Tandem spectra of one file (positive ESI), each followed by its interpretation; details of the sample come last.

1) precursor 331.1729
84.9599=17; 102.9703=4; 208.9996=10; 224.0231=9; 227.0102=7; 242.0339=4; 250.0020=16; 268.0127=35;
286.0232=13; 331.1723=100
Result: No confident match or formula. It comes off at 2.1 min.

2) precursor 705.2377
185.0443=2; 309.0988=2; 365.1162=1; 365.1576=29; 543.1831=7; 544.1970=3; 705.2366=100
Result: Likely formula C32H42O16 ([M+Na]+, ion C32H42NaO16+). It comes off at 2.2 min.

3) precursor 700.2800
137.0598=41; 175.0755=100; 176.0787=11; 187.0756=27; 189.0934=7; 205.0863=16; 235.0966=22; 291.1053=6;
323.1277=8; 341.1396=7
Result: Fragment formulas: 175.0755 C11H11O2+, 137.0598 C8H9O2+. Putatively Pinoresinol diglucoside (C32H42O16, [M+NH4]+): COc1cc(C2OCC3C(c4ccc(OC5OC(CO)C(O)C(O)C5O)c(OC)c4)OCC23)ccc1OC1OC(CO)C(O)C(O)C1O Regioisomers cannot be ruled out by MS2. It comes off at 2.2 min.

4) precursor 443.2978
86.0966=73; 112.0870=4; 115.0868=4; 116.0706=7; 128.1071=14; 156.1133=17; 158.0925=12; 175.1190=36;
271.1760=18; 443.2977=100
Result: Main product ions: 271.1760 C12H23N4O3+, 175.1190 C6H15N4O2+, 158.0925 C6H12N3O2+, 156.1133 C7H14N3O+, 128.1071 C7H14NO+, 86.0966 C5H12N+. Likely formula C20H38N6O5 ([M+H]+, ion C20H39N6O5+). It comes off at 2.2 min.
Candidates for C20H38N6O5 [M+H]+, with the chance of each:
  Leupeptin acid, CC(=O)NC(CC(C)C)C(=O)NC(CC(C)C)C(=O)NC(CCCN=C(N)N)C(=O)O, p=0.30
  not listed, p=0.70

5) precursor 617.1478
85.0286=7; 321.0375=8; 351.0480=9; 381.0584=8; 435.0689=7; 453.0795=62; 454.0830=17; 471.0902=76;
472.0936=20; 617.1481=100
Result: Assigned ions: 453.0795 C21H18NaO10+, 435.0689 C21H16NaO9+, 321.0375 C16H10NaO6+. [M+Na]+ of C27H30O15: 2''-O-rhamnosylisoorietin, CC1OC(OC2C(c3c(O)cc4oc(-c5ccc(O)c(O)c5)cc(=O)c4c3O)OC(CO)C(O)C2O)C(O)C(O)C1O, or an isomer much like it. It comes off at 2.3 min.

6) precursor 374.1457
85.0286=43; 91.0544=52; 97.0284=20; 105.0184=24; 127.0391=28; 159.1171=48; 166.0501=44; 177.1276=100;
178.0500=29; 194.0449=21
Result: Ion formula C16H24NO9+; adduct and structure open. It comes off at 2.4 min.

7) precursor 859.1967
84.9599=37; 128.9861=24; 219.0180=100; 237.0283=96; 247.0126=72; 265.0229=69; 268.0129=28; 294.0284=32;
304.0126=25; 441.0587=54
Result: Unknown. It comes off at 2.4 min.

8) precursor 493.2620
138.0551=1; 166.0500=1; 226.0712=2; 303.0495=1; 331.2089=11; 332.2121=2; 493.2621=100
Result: Likely formula C21H42O11 ([M+Na]+, ion C21H42NaO11+). It comes off at 2.5 min.

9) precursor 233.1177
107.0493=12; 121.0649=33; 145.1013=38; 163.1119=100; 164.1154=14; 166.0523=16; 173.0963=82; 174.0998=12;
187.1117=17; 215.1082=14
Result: Peaks explained: 187.1117 C13H15O+, 173.0963 C12H13O+, 163.1119 C11H15O+, 145.1013 C11H13+, 121.0649 C8H9O+, 107.0493 C7H7O+. Ion formula C14H17O3+; adduct and structure open. It comes off at 2.6 min.

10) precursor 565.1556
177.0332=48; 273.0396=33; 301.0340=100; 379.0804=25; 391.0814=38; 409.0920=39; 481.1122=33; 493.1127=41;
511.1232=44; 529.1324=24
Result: Assigned ions: 511.1232 C26H23O11+, 301.0340 C15H9O7+. Likely formula C26H28O14 ([M+H]+, ion C26H29O14+). It comes off at 2.6 min.

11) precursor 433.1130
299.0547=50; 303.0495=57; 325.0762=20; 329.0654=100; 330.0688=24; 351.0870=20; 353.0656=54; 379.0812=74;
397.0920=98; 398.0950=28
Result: Assigned ions: 397.0920 C21H17O8+, 379.0812 C21H15O7+, 353.0656 C19H13O7+, 329.0654 C17H13O7+, 303.0495 C15H11O7+, 299.0547 C16H11O6+. Ion formula C21H21O10+; adduct and structure open. Likely class: Flavonoids. It comes off at 2.7 min.

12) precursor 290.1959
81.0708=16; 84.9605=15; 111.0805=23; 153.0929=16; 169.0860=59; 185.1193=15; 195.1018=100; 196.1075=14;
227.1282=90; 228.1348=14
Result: Main product ions: 227.1282 C12H19O4+, 195.1018 C11H15O3+, 111.0805 C7H11O+. Likely formula C14H24O5 ([M+NH4]+, ion C14H28NO5+). It comes off at 2.8 min.

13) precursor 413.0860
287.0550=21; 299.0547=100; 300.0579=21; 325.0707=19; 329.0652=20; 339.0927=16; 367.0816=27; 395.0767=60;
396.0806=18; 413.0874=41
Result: Ion formula C21H17O9+; adduct and structure open. It comes off at 2.9 min.

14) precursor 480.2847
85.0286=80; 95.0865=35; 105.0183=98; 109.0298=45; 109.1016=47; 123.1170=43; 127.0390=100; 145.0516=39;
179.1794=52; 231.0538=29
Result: Ion formula C22H42NO10+; adduct and structure open. It comes off at 2.9 min.

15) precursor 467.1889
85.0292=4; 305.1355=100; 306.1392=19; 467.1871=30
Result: Likely formula C21H32O10 ([M+Na]+, ion C21H32NaO10+). It comes off at 3.0 min.

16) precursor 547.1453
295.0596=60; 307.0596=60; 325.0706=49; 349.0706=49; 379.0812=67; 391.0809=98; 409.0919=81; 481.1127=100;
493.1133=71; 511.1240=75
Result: Ion formula C26H27O13+; adduct and structure open. Likely class: Flavonoids. It comes off at 3.0 min.

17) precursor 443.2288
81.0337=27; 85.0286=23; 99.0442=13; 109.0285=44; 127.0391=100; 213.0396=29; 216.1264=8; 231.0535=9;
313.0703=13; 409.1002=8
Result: Ion formula C22H35O9+; adduct and structure open. It comes off at 3.1 min.

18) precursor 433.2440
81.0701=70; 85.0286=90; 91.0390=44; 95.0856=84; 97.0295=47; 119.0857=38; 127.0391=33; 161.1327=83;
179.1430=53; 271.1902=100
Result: Ion formula C21H37O9+; adduct and structure open. This ion alone may not settle the call. It comes off at 3.1 min.

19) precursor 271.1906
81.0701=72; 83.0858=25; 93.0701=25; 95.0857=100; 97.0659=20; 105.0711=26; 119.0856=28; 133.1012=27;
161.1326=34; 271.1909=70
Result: Ion formula C15H27O4+; adduct and structure open. It comes off at 3.1 min.

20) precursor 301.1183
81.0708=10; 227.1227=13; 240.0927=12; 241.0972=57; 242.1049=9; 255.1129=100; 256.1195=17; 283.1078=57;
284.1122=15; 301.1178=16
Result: Main product ions: 283.1078 C16H15N2O3+, 255.1129 C15H15N2O2+, 241.0972 C14H13N2O2+, 81.0708 C6H9+. Ion formula C16H17N2O4+; adduct and structure open. It comes off at 3.1 min.

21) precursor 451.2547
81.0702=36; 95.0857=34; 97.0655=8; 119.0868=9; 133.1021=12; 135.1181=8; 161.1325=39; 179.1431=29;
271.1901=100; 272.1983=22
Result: Likely formula C21H38O10 ([M+H]+, ion C21H39O10+). It comes off at 3.1 min.

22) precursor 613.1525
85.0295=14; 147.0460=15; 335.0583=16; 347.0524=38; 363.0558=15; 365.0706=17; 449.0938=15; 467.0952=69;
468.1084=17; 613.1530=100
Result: Fragment formulas: 449.0938 C17H21O14+, 347.0524 C18H12NaO6+, 335.0583 C10H16NaO11+. Likely formula C28H30O14 ([M+Na]+, ion C28H30NaO14+). Likely class: Flavonoids. It comes off at 3.1 min.

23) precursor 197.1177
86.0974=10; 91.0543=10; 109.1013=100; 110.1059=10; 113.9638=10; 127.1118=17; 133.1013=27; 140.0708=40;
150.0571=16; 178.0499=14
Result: Ion formula C11H17O3+; adduct and structure open. It comes off at 3.3 min.

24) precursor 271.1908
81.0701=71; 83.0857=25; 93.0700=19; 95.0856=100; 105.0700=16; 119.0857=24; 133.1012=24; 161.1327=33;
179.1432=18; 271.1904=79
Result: Ion formula C15H27O4+; adduct and structure open. It comes off at 3.4 min.

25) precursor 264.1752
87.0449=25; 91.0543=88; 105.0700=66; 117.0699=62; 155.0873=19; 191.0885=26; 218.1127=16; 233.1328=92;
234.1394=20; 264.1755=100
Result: Ion formula C19H22N+; adduct and structure open. Likely class: Dibenzocycloheptenes. It comes off at 3.7 min.

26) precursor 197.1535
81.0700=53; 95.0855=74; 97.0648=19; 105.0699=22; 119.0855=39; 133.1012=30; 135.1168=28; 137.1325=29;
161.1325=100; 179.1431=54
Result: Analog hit: 3-hydroxylauric acid | CCCCCCCCCC(O)CC(=O)O | [M+H-H2O]+ | delta -2.0157 | -H2. (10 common, 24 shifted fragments) Ion formula C12H21O2+. The formula is firmer than the structure. It comes off at 3.8 min.

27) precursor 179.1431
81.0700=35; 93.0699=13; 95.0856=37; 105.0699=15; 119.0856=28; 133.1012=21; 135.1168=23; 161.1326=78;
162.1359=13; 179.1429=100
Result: Main product ions: 161.1326 C12H17+, 95.0856 C7H11+. Ion formula C12H19O+; adduct and structure open. Co-elutes with scan 26, which gives this ion as a fragment: possibly formed in the source. It comes off at 3.8 min.

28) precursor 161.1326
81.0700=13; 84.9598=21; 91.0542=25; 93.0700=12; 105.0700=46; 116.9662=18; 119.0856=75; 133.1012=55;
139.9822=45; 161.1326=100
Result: Fragment formulas: 133.1012 C10H13+, 119.0856 C9H11+, 105.0700 C8H9+. Ion formula C12H17+; adduct and structure open. It comes off at 3.8 min.

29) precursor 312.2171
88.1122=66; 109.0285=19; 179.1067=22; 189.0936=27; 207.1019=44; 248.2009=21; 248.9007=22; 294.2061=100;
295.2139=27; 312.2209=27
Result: Assigned ions: 294.2061 C17H28NO3+, 248.2009 C16H26NO+, 179.1067 C11H15O2+, 109.0285 C6H5O2+, 88.1122 C5H14N+. Likely formula C17H29NO4 ([M+H]+, ion C17H30NO4+). It comes off at 3.9 min.

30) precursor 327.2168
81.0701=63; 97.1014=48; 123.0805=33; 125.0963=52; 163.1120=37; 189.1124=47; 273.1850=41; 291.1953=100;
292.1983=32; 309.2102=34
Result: Likely formula C18H30O5 ([M+H]+, ion C18H31O5+). It comes off at 3.9 min.

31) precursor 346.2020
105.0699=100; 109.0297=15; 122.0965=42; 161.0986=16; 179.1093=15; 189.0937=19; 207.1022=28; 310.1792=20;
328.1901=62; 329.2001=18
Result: Assigned ions: 328.1901 C20H26NO3+, 105.0699 C8H9+. Ion formula C20H28NO4+; adduct and structure open. It comes off at 4.0 min.

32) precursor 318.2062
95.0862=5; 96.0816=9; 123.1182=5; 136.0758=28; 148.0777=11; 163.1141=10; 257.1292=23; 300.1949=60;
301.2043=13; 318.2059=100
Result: Main product ions: 300.1949 C19H26NO2+, 136.0758 C8H10NO+. Ion formula C19H28NO3+; adduct and structure open. It comes off at 4.1 min.

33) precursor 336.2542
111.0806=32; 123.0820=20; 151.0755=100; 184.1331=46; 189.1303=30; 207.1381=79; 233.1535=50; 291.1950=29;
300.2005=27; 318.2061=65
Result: Main product ions: 233.1535 C15H21O2+, 207.1381 C13H19O2+, 184.1331 C10H18NO2+, 151.0755 C9H11O2+. Ion formula C20H34NO3+; adduct and structure open. It comes off at 4.1 min.

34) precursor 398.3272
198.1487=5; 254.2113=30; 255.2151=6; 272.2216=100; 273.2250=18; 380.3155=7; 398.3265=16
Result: Assigned ions: 380.3155 C23H42NO3+, 272.2216 C15H30NO3+, 254.2113 C15H28NO2+. Best ion formula, uncertain: C23H44NO4+. It comes off at 4.2 min.

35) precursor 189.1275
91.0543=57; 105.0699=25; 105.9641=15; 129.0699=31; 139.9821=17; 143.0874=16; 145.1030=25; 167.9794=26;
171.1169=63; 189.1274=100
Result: Fragment formulas: 171.1169 C13H15+, 91.0543 C7H7+. Ion formula C13H17O+; adduct and structure open. It comes off at 4.3 min.

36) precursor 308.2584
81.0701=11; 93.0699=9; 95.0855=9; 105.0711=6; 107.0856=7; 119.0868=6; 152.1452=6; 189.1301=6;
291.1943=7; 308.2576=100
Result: Ion formula C19H34NO2+; adduct and structure open. It comes off at 4.4 min.

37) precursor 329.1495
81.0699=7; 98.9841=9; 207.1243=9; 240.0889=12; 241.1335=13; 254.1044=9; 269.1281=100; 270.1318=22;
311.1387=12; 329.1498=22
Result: Likely formula C18H20N2O4 ([M+H]+, ion C18H21N2O4+). It comes off at 4.8 min.

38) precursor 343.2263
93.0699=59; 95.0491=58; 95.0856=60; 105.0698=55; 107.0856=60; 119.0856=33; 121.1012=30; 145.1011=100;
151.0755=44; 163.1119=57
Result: Fragments: 145.1011 C11H13+, 107.0856 C8H11+. Ion formula C22H31O3+; adduct and structure open. It comes off at 5.0 min.

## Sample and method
Sample origin: Zea mays with Bacillus subtilis
Mass spectrometer: Q-Exactive
Preparation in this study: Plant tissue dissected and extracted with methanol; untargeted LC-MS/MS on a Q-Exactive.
Treatment: Bacillus subtilis inoculation
Material: corn plant tissue
Extract: methanol
Title: Corn-Bacillus Interaction V
